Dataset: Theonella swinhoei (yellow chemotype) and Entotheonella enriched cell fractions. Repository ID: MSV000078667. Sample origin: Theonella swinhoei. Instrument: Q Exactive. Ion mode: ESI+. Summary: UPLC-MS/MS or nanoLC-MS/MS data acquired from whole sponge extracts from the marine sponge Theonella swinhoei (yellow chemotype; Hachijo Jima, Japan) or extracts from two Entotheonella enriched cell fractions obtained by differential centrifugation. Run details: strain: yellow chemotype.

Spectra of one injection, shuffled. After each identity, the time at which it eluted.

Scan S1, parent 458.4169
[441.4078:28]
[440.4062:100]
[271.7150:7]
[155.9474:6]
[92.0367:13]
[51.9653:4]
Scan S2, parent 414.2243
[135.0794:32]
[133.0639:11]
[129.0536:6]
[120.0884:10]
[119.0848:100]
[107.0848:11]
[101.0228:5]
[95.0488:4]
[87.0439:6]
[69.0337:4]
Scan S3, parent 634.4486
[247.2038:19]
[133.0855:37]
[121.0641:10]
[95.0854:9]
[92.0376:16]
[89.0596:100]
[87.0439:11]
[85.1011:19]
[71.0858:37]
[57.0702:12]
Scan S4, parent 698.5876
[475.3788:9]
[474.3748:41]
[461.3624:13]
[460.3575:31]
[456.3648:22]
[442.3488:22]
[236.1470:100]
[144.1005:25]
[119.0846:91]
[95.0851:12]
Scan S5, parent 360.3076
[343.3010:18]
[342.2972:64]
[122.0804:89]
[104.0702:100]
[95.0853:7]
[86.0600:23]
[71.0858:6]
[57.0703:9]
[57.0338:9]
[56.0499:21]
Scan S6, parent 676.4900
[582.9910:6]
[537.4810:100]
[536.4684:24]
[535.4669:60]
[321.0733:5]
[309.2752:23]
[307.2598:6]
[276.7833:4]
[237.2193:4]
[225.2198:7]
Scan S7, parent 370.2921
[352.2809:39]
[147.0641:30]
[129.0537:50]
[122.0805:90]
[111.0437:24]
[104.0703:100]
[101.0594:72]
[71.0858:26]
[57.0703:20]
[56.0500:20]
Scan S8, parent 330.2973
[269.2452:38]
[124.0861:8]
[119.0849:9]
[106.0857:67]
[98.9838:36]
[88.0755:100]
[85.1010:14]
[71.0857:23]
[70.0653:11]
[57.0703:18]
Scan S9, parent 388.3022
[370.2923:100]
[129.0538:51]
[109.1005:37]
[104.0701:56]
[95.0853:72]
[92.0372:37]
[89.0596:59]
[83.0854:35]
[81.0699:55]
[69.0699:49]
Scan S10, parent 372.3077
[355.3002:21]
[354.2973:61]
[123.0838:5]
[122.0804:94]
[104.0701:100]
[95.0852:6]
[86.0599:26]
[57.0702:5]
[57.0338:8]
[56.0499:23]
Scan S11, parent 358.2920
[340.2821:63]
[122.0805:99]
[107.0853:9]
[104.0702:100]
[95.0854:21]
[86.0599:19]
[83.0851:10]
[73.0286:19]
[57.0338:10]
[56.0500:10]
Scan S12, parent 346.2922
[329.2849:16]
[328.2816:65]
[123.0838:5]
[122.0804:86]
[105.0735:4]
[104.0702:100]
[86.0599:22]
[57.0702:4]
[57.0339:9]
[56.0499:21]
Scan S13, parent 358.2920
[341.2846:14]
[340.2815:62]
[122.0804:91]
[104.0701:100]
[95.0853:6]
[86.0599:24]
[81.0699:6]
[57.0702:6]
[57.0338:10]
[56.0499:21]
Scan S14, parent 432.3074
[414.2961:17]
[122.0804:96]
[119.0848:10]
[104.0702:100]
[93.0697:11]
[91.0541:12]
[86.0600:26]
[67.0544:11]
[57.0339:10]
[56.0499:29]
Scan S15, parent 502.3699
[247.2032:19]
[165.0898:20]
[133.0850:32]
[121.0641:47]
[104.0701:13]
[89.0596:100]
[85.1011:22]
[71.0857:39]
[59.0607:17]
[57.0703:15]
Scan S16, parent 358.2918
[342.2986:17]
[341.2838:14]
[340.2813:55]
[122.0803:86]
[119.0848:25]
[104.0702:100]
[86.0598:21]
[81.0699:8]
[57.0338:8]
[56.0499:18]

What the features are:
S1 (458.4169): The ion is C27H56NO4+. Retention time: 17.2 min.
Peak assignments: 440.4062 C27H54NO3+ (loss of H2O)
S2 (414.2243): Likely formula C24H28O5 ([M+NH4]+, ion C24H32NO5+). Retention time: 17.3 min.
Peak assignments: 135.0794 C9H11O+; 133.0639 C9H9O+; 129.0536 C6H9O3+; 119.0848 C9H11+; 107.0848 C8H11+; 101.0228 C4H5O3+; 95.0488 C6H7O+; 87.0439 C4H7O2+; 69.0337 C4H5O+
S3 (634.4486): Nonoxynol-9, CCCCCCCCCc1ccc(OCCOCCOCCOCCOCCOCCOCCOCCOCCO)cc1 or a close isomer (C33H60O10, [M+NH4]+). Retention time: 18.0 min.
Ranked candidates for C33H60O10 [M+NH4]+: 45% Nonoxynol-9, CCCCCCCCCc1ccc(OCCOCCOCCOCCOCCOCCOCCOCCOCCO)cc1; 8% CCCCCCC(C)(C)c1ccc(OCCOCCOCCOCCOCCOCCOCCOCCOCCO)cc1; 6% CCC(C)CC(C)(CC)c1ccc(OCCOCCOCCOCCOCCOCCOCCOCCOCCO)cc1; 6% CCC(C)CCC(CC)c1ccc(OCCOCCOCCOCCOCCOCCOCCOCCOCCO)cc1; 35% not listed
Peak assignments: 247.2038 C17H27O+; 133.0855 C6H13O3+; 121.0641 C8H9O+; 95.0854 C7H11+; 89.0596 C4H9O2+; 87.0439 C4H7O2+; 85.1011 C6H13+; 71.0858 C5H11+; 57.0702 C4H9+
S4 (698.5876): DGTS 31:0, C41H79NO7, [M+H]+; DGTS or DGTA betaine lipid by its class-specific fragments. Retention time: 17.8 min.
Peak assignments: 474.3748 C26H52NO6+; 456.3648 C26H50NO5+; 442.3488 C25H48NO5+; 236.1470 C10H22NO5+; 144.1005 C7H14NO2+; 119.0846 C9H11+; 95.0851 C7H11+
S5 (360.3076): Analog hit: Thr-C16:0 | CCCCCCCCCCCCCCCC(=O)NC(C(=O)O)C(C)O | [M+H]+ | delta +2.0157 | +H2. Ion C20H42NO4+, neutral C20H41NO4. The scaffold is a hypothesis. Retention time: 18.8 min.
Peak assignments: 342.2972 C20H40NO3+ (loss of H2O); 122.0804 C4H12NO3+; 104.0702 C4H10NO2+; 95.0853 C7H11+; 86.0600 C4H8NO+; 71.0858 C5H11+; 57.0703 C4H9+; 56.0499 C3H6N+
S6 (676.4900): Lipid: PE 31:1 (C36H70NO8P, [M+H]+). Sum composition; the individual chains are not resolved. Retention time: 17.5 min.
Peak assignments: 535.4669 C34H63O4+; 237.2193 C16H29O+; 225.2198 C15H29O+
S7 (370.2921): The ion is C21H40NO4+. Estimated probability 0.96. Retention time: 18.1 min.
Peak assignments: 147.0641 C6H11O4+; 129.0537 C6H9O3+; 122.0805 C4H12NO3+; 111.0437 C6H7O2+; 104.0703 C4H10NO2+; 101.0594 C5H9O2+; 71.0858 C5H11+; 57.0703 C4H9+; 56.0500 C3H6N+
S8 (330.2973): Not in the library, but it fragments like Lauryl diethanolamide (CCCCCCCCCCCC(=O)N(CCO)CCO) offset by +42.0470 = +C3H6. Ion C19H40NO3+, neutral C19H39NO3. Suggests C3H6 more (longer chain). The link is tentative. Retention time: 17.8 min.
Peak assignments: 269.2452 C17H33O2+ (loss of C2H7NO); 106.0857 C4H12NO2+; 88.0755 C4H10NO+; 85.1010 C6H13+; 71.0857 C5H11+; 70.0653 C4H8N+; 57.0703 C4H9+
S9 (388.3022): The ion is C21H42NO5+. Retention time: 18.2 min.
Peak assignments: 370.2923 C21H40NO4+ (loss of H2O); 129.0538 C6H9O3+; 109.1005 C8H13+; 104.0701 C4H10NO2+; 95.0853 C7H11+; 83.0854 C6H11+; 81.0699 C6H9+; 69.0699 C5H9+
S10 (372.3077): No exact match. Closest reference: FA 17:1 amide of threonine ([M+H]+ 370.2952), shifted by +2.0157 (+H2). Ion C21H42NO4+, neutral C21H41NO4. Treat the relationship as a lead only. Retention time: 18.3 min.
Peak assignments: 354.2973 C21H40NO3+ (loss of H2O); 122.0804 C4H12NO3+; 104.0701 C4H10NO2+; 95.0852 C7H11+; 86.0599 C4H8NO+
S11 (358.2920): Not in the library, but it fragments like FA 16:1 amide of threonine offset by +2.0157 = +H2. That gives C20H39NO4 ([M+H]+). The formula is firmer than the structure. Retention time: 18.0 min.
Peak assignments: 340.2821 C20H38NO3+ (loss of H2O); 122.0805 C4H12NO3+; 107.0853 C8H11+; 104.0702 C4H10NO2+; 95.0854 C7H11+; 86.0599 C4H8NO+; 83.0851 C6H11+
S12 (346.2922): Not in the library, but it fragments like Thr-C15:0 (CCCCCCCCCCCCCCC(=O)NC(C(=O)O)C(C)O) offset by +2.0157 = +H2. Ion C19H40NO4+, neutral C19H39NO4. The link is tentative. Retention time: 17.9 min.
Peak assignments: 328.2816 C19H38NO3+ (loss of H2O); 122.0804 C4H12NO3+; 104.0702 C4H10NO2+; 86.0599 C4H8NO+
S13 (358.2920): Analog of FA 16:1 amide of threonine; mass difference +2.0157, +H2. So [M+H]+ of C20H39NO4. The formula is firmer than the structure. Retention time: 17.6 min.
Peak assignments: 340.2815 C20H38NO3+ (loss of H2O); 122.0804 C4H12NO3+; 104.0701 C4H10NO2+; 95.0853 C7H11+; 86.0599 C4H8NO+; 81.0699 C6H9+; 57.0702 C4H9+; 57.0338 C3H5O+; 56.0499 C3H6N+
S14 (432.3074): The ion is C26H42NO4+. Estimated probability 1.00. Retention time: 17.7 min.
Peak assignments: 414.2961 C26H40NO3+ (loss of H2O); 122.0804 C4H12NO3+; 119.0848 C9H11+; 104.0702 C4H10NO2+; 93.0697 C7H9+; 91.0541 C7H7+; 86.0600 C4H8NO+; 67.0544 C5H7+; 57.0339 C3H5O+; 56.0499 C3H6N+
S15 (502.3699): Likely formula C27H48O7 ([M+NH4]+, ion C27H52NO7+). Likely class: Benzene and substituted derivatives. Retention time: 18.2 min.
Ranked candidates for C27H48O7 [M+NH4]+: 21% CCCCCCC(C)(C)c1ccc(OCCOCCOCCOCCOCCOCCO)cc1; 14% CCCCCCCCCc1ccc(OCCOCCOCCOCCOCCOCCO)cc1; 65% not listed
Peak assignments: 247.2032 C17H27O+; 165.0898 C10H13O2+; 121.0641 C8H9O+; 85.1011 C6H13+; 71.0857 C5H11+; 57.0703 C4H9+
S16 (358.2918): The ion is C20H40NO4+. Estimated probability 1.00. Retention time: 18.4 min.
Peak assignments: 340.2813 C20H38NO3+ (loss of H2O); 122.0803 C4H12NO3+; 119.0848 C9H11+; 104.0702 C4H10NO2+; 86.0598 C4H8NO+; 81.0699 C6H9+; 57.0338 C3H5O+; 56.0499 C3H6N+
